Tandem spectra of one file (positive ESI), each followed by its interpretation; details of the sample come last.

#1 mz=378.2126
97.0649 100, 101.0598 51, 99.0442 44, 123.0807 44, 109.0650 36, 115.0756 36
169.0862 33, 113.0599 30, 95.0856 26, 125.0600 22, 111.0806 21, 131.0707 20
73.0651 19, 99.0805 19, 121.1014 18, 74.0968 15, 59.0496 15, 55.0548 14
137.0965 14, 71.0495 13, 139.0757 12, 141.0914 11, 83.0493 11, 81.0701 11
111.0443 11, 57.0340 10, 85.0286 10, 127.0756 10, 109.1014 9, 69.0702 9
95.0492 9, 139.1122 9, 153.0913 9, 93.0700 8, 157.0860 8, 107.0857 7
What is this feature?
The ion is C17H32NO8+. (p = 0.95). tR 3.1 min.
Fragment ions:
55.0548: C4H7+
57.0340: C3H5O+
59.0496: C3H7O+
69.0702: C5H9+
71.0495: C4H7O+
73.0651: C4H9O+
81.0701: C6H9+
83.0493: C5H7O+
85.0286: C4H5O2+
93.0700: C7H9+
95.0492: C6H7O+
95.0856: C7H11+
97.0649: C6H9O+
99.0442: C5H7O2+
99.0805: C6H11O+
101.0598: C5H9O2+
107.0857: C8H11+
109.0650: C7H9O+
109.1014: C8H13+
111.0443: C6H7O2+
111.0806: C7H11O+
113.0599: C6H9O2+
115.0756: C6H11O2+
125.0600: C7H9O2+
127.0756: C7H11O2+
131.0707: C6H11O3+
139.0757: C8H11O2+
139.1122: C9H15O+
141.0914: C8H13O2+
153.0913: C9H13O2+
157.0860: C8H13O3+
169.0862: C9H13O3+

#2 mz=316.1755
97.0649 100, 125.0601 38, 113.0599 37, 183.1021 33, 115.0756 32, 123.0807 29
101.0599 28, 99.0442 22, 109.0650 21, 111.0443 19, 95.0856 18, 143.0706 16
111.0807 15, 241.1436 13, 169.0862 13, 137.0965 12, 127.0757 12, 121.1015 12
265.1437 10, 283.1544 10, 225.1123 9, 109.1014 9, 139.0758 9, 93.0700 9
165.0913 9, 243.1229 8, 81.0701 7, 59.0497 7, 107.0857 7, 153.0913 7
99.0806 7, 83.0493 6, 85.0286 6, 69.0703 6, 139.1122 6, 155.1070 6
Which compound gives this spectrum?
Best ion formula, uncertain: C15H26NO6+. (p = 0.54). tR 3.1 min.
Fragment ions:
59.0497: C3H7O+
69.0703: C5H9+
81.0701: C6H9+
83.0493: C5H7O+
85.0286: C4H5O2+
93.0700: C7H9+
95.0856: C7H11+
97.0649: C6H9O+
99.0442: C5H7O2+
99.0806: C6H11O+
101.0599: C5H9O2+
107.0857: C8H11+
109.0650: C7H9O+
109.1014: C8H13+
111.0443: C6H7O2+
111.0807: C7H11O+
113.0599: C6H9O2+
115.0756: C6H11O2+
125.0601: C7H9O2+
127.0757: C7H11O2+
139.0758: C8H11O2+
139.1122: C9H15O+
143.0706: C7H11O3+
153.0913: C9H13O2+
155.1070: C9H15O2+
165.0913: C10H13O2+
169.0862: C9H13O3+
183.1021: C10H15O3+
225.1123: C12H17O4+ (loss of C3H9NO2)
241.1436: C13H21O4+ (loss of C2H5NO2)
243.1229: C12H19O5+ (loss of C3H7NO)

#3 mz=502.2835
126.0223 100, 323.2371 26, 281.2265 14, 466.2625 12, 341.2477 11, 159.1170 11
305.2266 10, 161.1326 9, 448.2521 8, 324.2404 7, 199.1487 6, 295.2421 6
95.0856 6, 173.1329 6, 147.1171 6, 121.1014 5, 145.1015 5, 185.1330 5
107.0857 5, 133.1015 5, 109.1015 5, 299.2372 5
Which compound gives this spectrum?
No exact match. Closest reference: taurohyocholic acid, CC(CCC(=O)NCCS(=O)(=O)O)C1CCC2C3C(O)C(O)C4CC(O)CCC4(C)C3CCC12C ([M+H]+ 516.2990), shifted by -14.0157 (-CH2). Likely C25H43NO7S, observed as [M+H]+. The link is tentative. tR 3.1 min.
Fragment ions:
95.0856: C7H11+
107.0857: C8H11+
109.1015: C8H13+
126.0223: C2H8NO3S+
133.1015: C10H13+
145.1015: C11H13+
147.1171: C11H15+
159.1170: C12H15+
161.1326: C12H17+
173.1329: C13H17+
185.1330: C14H17+
199.1487: C15H19+
295.2421: C22H31+
305.2266: C23H29+
323.2371: C23H31O+
341.2477: C23H33O2+
448.2521: C25H38NO4S+ (loss of 3 H2O)
466.2625: C25H40NO5S+ (loss of 2 H2O)

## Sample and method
Source: Mus musculus
Acquired on: Q Exactive
Preparation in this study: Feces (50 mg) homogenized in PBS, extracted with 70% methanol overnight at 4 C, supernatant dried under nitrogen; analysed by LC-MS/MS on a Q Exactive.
Treatment: mono-colonized with Bacteroides uniformis
Material: feces
Project: Mono-Colonized GF Reporter Mice
